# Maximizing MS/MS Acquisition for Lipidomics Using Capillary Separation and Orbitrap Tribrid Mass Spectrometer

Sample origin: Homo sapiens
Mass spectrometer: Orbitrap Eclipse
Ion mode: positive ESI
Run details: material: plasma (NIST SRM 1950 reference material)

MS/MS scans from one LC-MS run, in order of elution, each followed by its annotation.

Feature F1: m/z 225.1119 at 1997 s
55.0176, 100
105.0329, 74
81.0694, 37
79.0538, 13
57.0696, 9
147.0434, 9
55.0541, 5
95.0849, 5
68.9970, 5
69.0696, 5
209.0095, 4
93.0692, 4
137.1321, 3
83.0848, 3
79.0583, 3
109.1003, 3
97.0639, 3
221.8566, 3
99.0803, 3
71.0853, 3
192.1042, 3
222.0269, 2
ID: C12H17O4+; most likely C12H16O4 as [M+H]+. No structure assigned. (p = 0.92).
Chance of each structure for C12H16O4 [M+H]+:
- (2-prop-2-enoyloxycyclohexyl) prop-2-enoate, C=CC(=O)OC1CCCCC1OC(=O)C=C, p=10%
- (4-prop-2-enoyloxycyclohexyl) prop-2-enoate, C=CC(=O)OC1CCC(OC(=O)C=C)CC1, p=8%
- (3-prop-2-enoyloxycyclohexyl) prop-2-enoate, C=CC(=O)OC1CCCC(OC(=O)C=C)C1, p=3%
- none of these, p=79%
Annotated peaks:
- 55.0176 = C3H3O+
- 55.0541 = C4H7+
- 57.0696 = C4H9+
- 68.9970 = C3HO2+
- 69.0696 = C5H9+
- 79.0538 = C6H7+
- 81.0694 = C6H9+
- 95.0849 = C7H11+
- 105.0329 = C7H5O+
- 147.0434 = C9H7O2+ (loss of C3H10O2)

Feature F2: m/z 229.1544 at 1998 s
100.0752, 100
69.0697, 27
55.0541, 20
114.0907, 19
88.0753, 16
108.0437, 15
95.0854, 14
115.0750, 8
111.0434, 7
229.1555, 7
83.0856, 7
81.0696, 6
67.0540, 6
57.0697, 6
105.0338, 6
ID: Ion formula probably C11H21N2O3+. (p = 0.81).
Annotated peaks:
- 55.0541 = C4H7+
- 57.0697 = C4H9+
- 67.0540 = C5H7+
- 69.0697 = C5H9+
- 81.0696 = C6H9+
- 83.0856 = C6H11+
- 88.0753 = C4H10NO+
- 95.0854 = C7H11+
- 100.0752 = C5H10NO+
- 105.0338 = C7H5O+
- 108.0437 = C6H6NO+
- 111.0434 = C6H7O2+
- 114.0907 = C6H12NO+
- 115.0750 = C6H11O2+
- 229.1555 = C11H21N2O3+ (precursor)

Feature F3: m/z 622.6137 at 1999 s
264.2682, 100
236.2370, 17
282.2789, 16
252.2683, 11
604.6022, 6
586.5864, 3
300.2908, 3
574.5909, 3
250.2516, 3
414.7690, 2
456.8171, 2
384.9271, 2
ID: Head-group and chain ions give ceramide: Cer 18:1;O2/22:0, C40H79NO3, [M+H]+.
Annotated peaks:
- 236.2370 = C16H30N+
- 252.2683 = C17H34N+
- 264.2682 = C18H34N+
- 282.2789 = C18H36NO+
- 604.6022 = C40H78NO2+ (loss of H2O)

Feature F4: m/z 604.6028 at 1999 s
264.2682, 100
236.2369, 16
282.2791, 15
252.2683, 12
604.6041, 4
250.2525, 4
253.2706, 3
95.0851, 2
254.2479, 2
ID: ceramide; Cer 18:1;O2/22:0; C40H79NO3; [M+H-H2O]+. Double-bond positions are not determined.
Annotated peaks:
- 236.2369 = C16H30N+
- 252.2683 = C17H34N+
- 264.2682 = C18H34N+
- 282.2791 = C18H36NO+
- 604.6041 = C40H78NO2+ (precursor)

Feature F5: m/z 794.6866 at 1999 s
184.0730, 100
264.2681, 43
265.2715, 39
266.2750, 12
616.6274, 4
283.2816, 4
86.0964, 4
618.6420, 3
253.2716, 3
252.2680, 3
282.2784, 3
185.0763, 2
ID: No annotation.

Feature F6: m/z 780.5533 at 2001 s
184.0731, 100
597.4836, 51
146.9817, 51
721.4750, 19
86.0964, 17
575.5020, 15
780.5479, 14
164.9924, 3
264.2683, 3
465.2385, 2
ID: Ion formula C42H80NNaO8P+; adduct and structure open. Class: Glycerophospholipids. (p = 0.99).
Annotated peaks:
- 86.0964 = C5H12N+
- 146.9817 = C2H5NaO4P+
- 575.5020 = C37H67O4+
- 721.4750 = C39H71NaO8P+ (loss of C3H9N)
- 780.5479 = C42H80NNaO8P+ (precursor)

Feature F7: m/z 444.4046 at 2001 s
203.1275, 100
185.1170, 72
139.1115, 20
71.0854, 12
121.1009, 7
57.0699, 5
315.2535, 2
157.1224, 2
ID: C26H54NO4+; most likely C26H50O4 as [M+NH4]+. No structure assigned. Class: Fatty Acyls. (p = 0.96).
Chance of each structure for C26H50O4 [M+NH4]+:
- bis (2ethylhexyl) sebacate, CCCCC(CC)COC(=O)CCCCCCCCC(=O)OCC(CC)CCCC, p=22%
- Dioctyl sebacate, CCCCCCCCOC(=O)CCCCCCCCC(=O)OCCCCCCCC, p=8%
- none of these, p=70%
Annotated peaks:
- 57.0699 = C4H9+
- 71.0854 = C5H11+
- 121.1009 = C9H13+
- 139.1115 = C9H15O+
- 185.1170 = C10H17O3+
- 203.1275 = C10H19O4+

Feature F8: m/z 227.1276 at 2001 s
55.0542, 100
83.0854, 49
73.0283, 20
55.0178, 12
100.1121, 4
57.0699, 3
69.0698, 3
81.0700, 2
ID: C12H19O4+; most likely C12H18O4 as [M+H]+. No structure assigned. (p = 0.98).
Chance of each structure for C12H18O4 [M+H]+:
- 1,6-Bis(acryloyloxy)hexane, C=CC(=O)OCCCCCCOC(=O)C=C, p=49%
- (3-methyl-5-prop-2-enoyloxypentyl) prop-2-enoate, C=CC(=O)OCCC(C)CCOC(=O)C=C, p=7%
- 2-prop-2-enoyloxyhexyl prop-2-enoate, C=CC(=O)OCC(CCCC)OC(=O)C=C, p=4%
- 5-prop-2-enoyloxyhexyl prop-2-enoate, C=CC(=O)OCCCCC(C)OC(=O)C=C, p=4%
- none of these, p=36%
Annotated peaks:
- 55.0178 = C3H3O+
- 55.0542 = C4H7+
- 73.0283 = C3H5O2+
- 83.0854 = C6H11+

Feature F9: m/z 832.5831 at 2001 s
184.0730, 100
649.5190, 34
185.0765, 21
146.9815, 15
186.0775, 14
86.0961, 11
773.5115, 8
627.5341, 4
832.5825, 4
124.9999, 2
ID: C48H83NO8P+; most likely C48H82NO8P as [M+H]+. No structure assigned. Class: Glycerophospholipids. (p = 0.94).
Annotated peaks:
- 86.0961 = C5H12N+
- 184.0730 = C5H15NO4P+
- 627.5341 = C41H71O4+
- 649.5190 = C43H69O4+
- 773.5115 = C45H74O8P+ (loss of C3H9N)
- 832.5825 = C48H83NO8P+ (precursor)

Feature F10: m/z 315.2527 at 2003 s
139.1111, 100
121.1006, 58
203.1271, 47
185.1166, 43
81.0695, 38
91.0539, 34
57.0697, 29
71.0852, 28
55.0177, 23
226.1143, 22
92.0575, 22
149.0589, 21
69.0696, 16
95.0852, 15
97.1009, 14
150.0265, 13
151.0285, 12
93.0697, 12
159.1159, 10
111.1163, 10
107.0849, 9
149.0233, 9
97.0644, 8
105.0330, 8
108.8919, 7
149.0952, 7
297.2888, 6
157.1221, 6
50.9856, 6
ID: Tentative: Dibutyl sebacate (C18H34O4, [M+H]+), CCCCOC(=O)CCCCCCCCC(=O)OCCCC, or a close isomer.
Annotated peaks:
- 57.0697 = C4H9+
- 69.0696 = C5H9+
- 81.0695 = C6H9+
- 93.0697 = C7H9+
- 95.0852 = C7H11+
- 97.0644 = C6H9O+
- 97.1009 = C7H13+
- 107.0849 = C8H11+
- 111.1163 = C8H15+
- 121.1006 = C9H13+
- 139.1111 = C9H15O+
- 149.0952 = C10H13O+
- 157.1221 = C9H17O2+
- 185.1166 = C10H17O3+
- 203.1271 = C10H19O4+

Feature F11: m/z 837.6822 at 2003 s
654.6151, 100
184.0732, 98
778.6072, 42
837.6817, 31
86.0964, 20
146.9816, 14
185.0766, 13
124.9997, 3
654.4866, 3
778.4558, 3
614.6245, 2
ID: Ion formula C47H95N2NaO6P+; adduct and structure open. (p = 0.94).
Annotated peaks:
- 86.0964 = C5H12N+
- 146.9816 = C2H5NaO4P+
- 778.6072 = C44H86NNaO6P+ (loss of C3H9N)
- 837.6817 = C47H95N2NaO6P+ (precursor)

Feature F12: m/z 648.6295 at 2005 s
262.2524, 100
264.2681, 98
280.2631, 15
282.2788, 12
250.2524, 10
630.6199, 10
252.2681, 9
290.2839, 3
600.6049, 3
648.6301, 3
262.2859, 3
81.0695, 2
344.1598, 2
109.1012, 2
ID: ceramide; Cer 42:2;O2; C42H81NO3; [M+H]+.
Annotated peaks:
- 250.2524 = C17H32N+
- 252.2681 = C17H34N+
- 262.2524 = C18H32N+
- 264.2681 = C18H34N+
- 280.2631 = C18H34NO+
- 282.2788 = C18H36NO+
- 648.6301 = C42H82NO3+ (precursor)
